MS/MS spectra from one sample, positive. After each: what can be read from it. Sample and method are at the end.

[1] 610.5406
- (95.0851 4) [C7H11+]
- (109.1016 5) [C8H13+]
- (239.2359 6) [C16H31O+]
- (263.2350 7) [C18H31O+]
- (313.2716 64) [C19H37O3+]
- (314.2738 6)
- (337.2712 52) [C21H37O3+]
- (338.2765 7)
- (575.5004 100) [C37H67O4+ (H2O + NH3 lost)]
- (576.5034 27)
ID: Head-group and chain ions give diacylglycerol: DG 16:0_18:2, C37H68O5, [M+NH4]+. Eluted at 1172 s.

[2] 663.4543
- (439.1951 4)
- (495.2614 22)
- (496.2644 4)
- (551.3252 40) [C34H48O4P+]
- (552.3339 8) [C34H49O4P+•]
- (607.3889 74) [C38H56O4P+ (C4H8 lost)]
- (608.3983 22) [C38H57O4P+•]
- (663.4509 100) [C42H64O4P+ precursor]
ID: Level 3: C42H63O4P | [M+H]+ | Tris(2,4-di-tert-butylphenyl)phosphate or isomer | CC(C)(C)c1ccc(OP(=O)(Oc2ccc(C(C)(C)C)cc2C(C)(C)C)Oc2ccc(C(C)(C)C)cc2C(C)(C)C)c(C(C)(C)C)c1. Class: Organic acids and derivatives / Organic phosphoric acids and derivatives. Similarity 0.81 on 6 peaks. Eluted at 1169 s.

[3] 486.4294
- (95.0854 5) [C7H11+]
- (137.1298 6)
- (149.1303 5)
- (163.1475 5) [C12H19+]
- (177.1626 11) [C13H21+]
- (191.1796 20) [C14H23+]
- (203.1780 7) [C15H23+]
- (205.1929 15)
- (219.2110 11) [C16H27+]
- (231.2073 4)
- (409.3823 100) [C30H49+ (C2H7NO2 lost)]
- (410.3836 17)
- (469.4015 18) [C32H53O2+ (NH3 lost)]
- (470.4004 6) [C31H52NO2+ (CH4 lost)]
ID: Composition C32H56NO2+; not identified further. Class: Prenol lipids. (p = 0.99). Eluted at 1163 s.

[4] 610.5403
- (95.0851 6) [C7H11+]
- (123.1158 4) [C9H15+]
- (239.2366 5) [C16H31O+]
- (263.2345 6) [C18H31O+]
- (313.2715 64) [C19H37O3+]
- (314.2755 7)
- (337.2716 48) [C21H37O3+]
- (338.2744 6)
- (575.4998 100) [C37H67O4+ (H2O + NH3 lost)]
- (576.5023 23)
ID: Fragments are those of a diacylglycerol. Mass fits DG 16:0_18:2, C37H68O5, as [M+NH4]+. Eluted at 1174 s.

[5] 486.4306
- (109.1009 5) [C8H13+]
- (137.1339 5)
- (149.1333 4)
- (177.1638 6) [C13H21+]
- (189.1639 4) [C14H21+]
- (191.1795 14) [C14H23+]
- (203.1804 8)
- (205.1941 9) [C15H25+]
- (217.1950 7) [C16H25+]
- (219.2104 11) [C16H27+]
- (229.1952 10) [C17H25+]
- (409.3819 100) [C30H49+ (C2H7NO2 lost)]
- (410.3841 23)
- (469.4022 14) [C32H53O2+ (NH3 lost)]
ID: C32H56NO2+; most likely C32H52O2 as [M+NH4]+. No structure assigned. Class: Prenol lipids. (p = 0.94). Eluted at 1160 s.
Chance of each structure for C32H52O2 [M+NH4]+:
  0.19 lupeol acetate, C=C(C)C1CCC2(C)CCC3(C)C(CCC4C5(C)CCC(OC(C)=O)C(C)(C)C5CCC43C)C12
  0.12 taraxasterol acetate, C=C1CCC2(C)CCC3(C)C(CCC4C5(C)CCC(OC(C)=O)C(C)(C)C5CCC43C)C2C1C
  0.09 Germanicol acetate, CC(=O)OC1CCC2(C)C(CCC3(C)C2CCC2C4=CC(C)(C)CCC4(C)CCC23C)C1(C)C
  0.60 other

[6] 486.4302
- (109.1017 4) [C8H13+]
- (177.1643 14) [C13H21+]
- (191.1783 24) [C14H23+]
- (203.1786 8) [C15H23+]
- (205.1929 10)
- (217.1929 7) [C16H25+]
- (219.2102 14) [C16H27+]
- (229.1913 5)
- (409.3806 100) [C30H49+ (C2H7NO2 lost)]
- (410.3848 24)
- (469.4029 19) [C32H53O2+ (NH3 lost)]
- (470.4049 4)
ID: C32H56NO2+; most likely C32H52O2 as [M+NH4]+. No structure assigned. (p = 0.94). Eluted at 1162 s.
Chance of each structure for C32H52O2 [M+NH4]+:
  0.19 lupeol acetate, C=C(C)C1CCC2(C)CCC3(C)C(CCC4C5(C)CCC(OC(C)=O)C(C)(C)C5CCC43C)C12
  0.12 taraxasterol acetate, C=C1CCC2(C)CCC3(C)C(CCC4C5(C)CCC(OC(C)=O)C(C)(C)C5CCC43C)C2C1C
  0.09 Germanicol acetate, CC(=O)OC1CCC2(C)C(CCC3(C)C2CCC2C4=CC(C)(C)CCC4(C)CCC23C)C1(C)C
  0.60 other

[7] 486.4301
- (109.1027 4)
- (177.1620 10) [C13H21+]
- (191.1791 19) [C14H23+]
- (203.1789 7) [C15H23+]
- (205.1948 7) [C15H25+]
- (217.1950 5) [C16H25+]
- (219.2086 15) [C16H27+]
- (231.2090 6) [C17H27+]
- (259.2373 4)
- (409.3819 100) [C30H49+ (C2H7NO2 lost)]
- (410.3846 23)
- (469.4020 14) [C32H53O2+ (NH3 lost)]
ID: Composition C32H56NO2+; not identified further. Class: Prenol lipids. (p = 0.99). Eluted at 1164 s.

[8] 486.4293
- (95.0854 4) [C7H11+]
- (109.1007 4) [C8H13+]
- (137.1335 4)
- (149.1311 5) [C11H17+]
- (177.1626 8) [C13H21+]
- (191.1783 19) [C14H23+]
- (203.1794 7) [C15H23+]
- (205.1935 10) [C15H25+]
- (217.1944 6) [C16H25+]
- (219.2102 14) [C16H27+]
- (229.1951 8) [C17H25+]
- (409.3816 100) [C30H49+ (C2H7NO2 lost)]
- (410.3857 24)
- (469.4004 17) [C32H53O2+ (NH3 lost)]
ID: Composition C32H56NO2+; not identified further. Class: Prenol lipids. (p = 0.99). Eluted at 1162 s.

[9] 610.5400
- (109.1013 5) [C8H13+]
- (245.2256 4) [C18H29+]
- (263.2346 8) [C18H31O+]
- (313.2716 61) [C19H37O3+]
- (314.2733 7)
- (337.2719 49) [C21H37O3+]
- (338.2740 5)
- (575.5004 100) [C37H67O4+ (H2O + NH3 lost)]
- (576.5035 24)
ID: Lipid: DG 16:0_18:2 (C37H68O5, [M+NH4]+). Eluted at 1173 s.

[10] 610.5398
- (95.0848 5) [C7H11+]
- (109.1018 4) [C8H13+]
- (263.2361 6) [C18H31O+]
- (313.2714 60) [C19H37O3+]
- (314.2761 10)
- (337.2711 53) [C21H37O3+]
- (338.2737 5)
- (575.4999 100) [C37H67O4+ (H2O + NH3 lost)]
- (576.5022 28)
ID: Fragments are those of a diacylglycerol. Mass fits DG 16:0_18:2, C37H68O5, as [M+NH4]+. Eluted at 1175 s.

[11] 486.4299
- (109.1023 5)
- (149.1325 6) [C11H17+]
- (177.1628 10) [C13H21+]
- (191.1782 22) [C14H23+]
- (203.1776 10) [C15H23+]
- (205.1943 13) [C15H25+]
- (217.1951 7) [C16H25+]
- (219.2081 14)
- (409.3823 100) [C30H49+ (C2H7NO2 lost)]
- (410.3837 24)
- (469.4031 19) [C32H53O2+ (NH3 lost)]
- (470.4026 4)
ID: C32H56NO2+; most likely C32H52O2 as [M+NH4]+. No structure assigned. Class: Prenol lipids. (p = 0.94). Eluted at 1163 s.
Chance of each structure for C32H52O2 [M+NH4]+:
  0.19 lupeol acetate, C=C(C)C1CCC2(C)CCC3(C)C(CCC4C5(C)CCC(OC(C)=O)C(C)(C)C5CCC43C)C12
  0.12 taraxasterol acetate, C=C1CCC2(C)CCC3(C)C(CCC4C5(C)CCC(OC(C)=O)C(C)(C)C5CCC43C)C2C1C
  0.09 Germanicol acetate, CC(=O)OC1CCC2(C)C(CCC3(C)C2CCC2C4=CC(C)(C)CCC4(C)CCC23C)C1(C)C
  0.60 other

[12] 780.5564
- (184.0719 100) [C5H15NO4P+]
- (313.1776 22)
- (780.5519 28) [C44H79NO8P+ precursor]
ID: phosphatidylcholine; PC 36:5; C44H78NO8P; [M+H]+. Eluted at 1180 s.

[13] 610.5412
- (109.0983 5)
- (239.2368 5) [C16H31O+]
- (263.2360 8) [C18H31O+]
- (313.2726 65) [C19H37O3+]
- (314.2717 7)
- (337.2716 56) [C21H37O3+]
- (337.3166 5)
- (338.2780 5)
- (338.2827 5)
- (575.5001 100) [C37H67O4+ (H2O + NH3 lost)]
- (576.4968 25) [C36H66NO4+ (CH6O lost)]
ID: Composition C37H72NO5+; not identified further. Class: Glycerolipids. (p = 1.00). Eluted at 1171 s.

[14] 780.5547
- (184.0726 100) [C5H15NO4P+]
- (185.0786 6)
- (295.1642 5) [C13H28O5P+]
- (313.1771 37)
- (780.5513 46) [C44H79NO8P+ precursor]
ID: PC 36:5, C44H78NO8P, [M+H]+; phosphatidylcholine by its class-specific fragments. Eluted at 1179 s.

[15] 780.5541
- (184.0726 100) [C5H15NO4P+]
- (295.1681 4) [C20H23O2+]
- (313.1775 28)
- (780.5484 48) [C44H79NO8P+ precursor]
ID: [M+H]+ of PC 36:5, C44H78NO8P (rule-based lipid annotation). Eluted at 1178 s.

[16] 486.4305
- (109.1009 5) [C8H13+]
- (177.1630 8) [C13H21+]
- (189.1629 5) [C14H21+]
- (191.1787 14) [C14H23+]
- (203.1792 6) [C15H23+]
- (205.1951 9) [C15H25+]
- (217.1944 6) [C16H25+]
- (219.2096 10) [C16H27+]
- (229.1935 9) [C17H25+]
- (409.3814 100) [C30H49+ (C2H7NO2 lost)]
- (409.4385 4)
- (410.3845 23)
- (469.4028 14) [C32H53O2+ (NH3 lost)]
ID: Composition C32H56NO2+; not identified further. Class: Prenol lipids. (p = 0.99). Eluted at 1161 s.

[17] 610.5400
- (263.2328 4)
- (313.2718 58) [C19H37O3+]
- (314.2728 7)
- (337.2718 51) [C21H37O3+]
- (338.2748 6)
- (575.5005 100) [C37H67O4+ (H2O + NH3 lost)]
- (576.5051 23)
ID: Fragments are those of a diacylglycerol. Mass fits DG 16:0_18:2, C37H68O5, as [M+NH4]+. Eluted at 1176 s.

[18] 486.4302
- (177.1628 10) [C13H21+]
- (191.1794 19) [C14H23+]
- (203.1781 6) [C15H23+]
- (205.1941 9) [C15H25+]
- (217.1947 5) [C16H25+]
- (219.2089 11) [C16H27+]
- (229.1938 8) [C17H25+]
- (409.3816 100) [C30H49+ (C2H7NO2 lost)]
- (410.3839 23)
- (469.4008 14) [C32H53O2+ (NH3 lost)]
ID: Composition C32H56NO2+; not identified further. (p = 0.99). Eluted at 1161 s.

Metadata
Source given for the study: eudicotyledons
Mass spectrometer: Maxis II q-TOF
Preparation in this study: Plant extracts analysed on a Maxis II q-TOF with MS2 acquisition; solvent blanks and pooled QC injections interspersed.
Project: Various plant parts
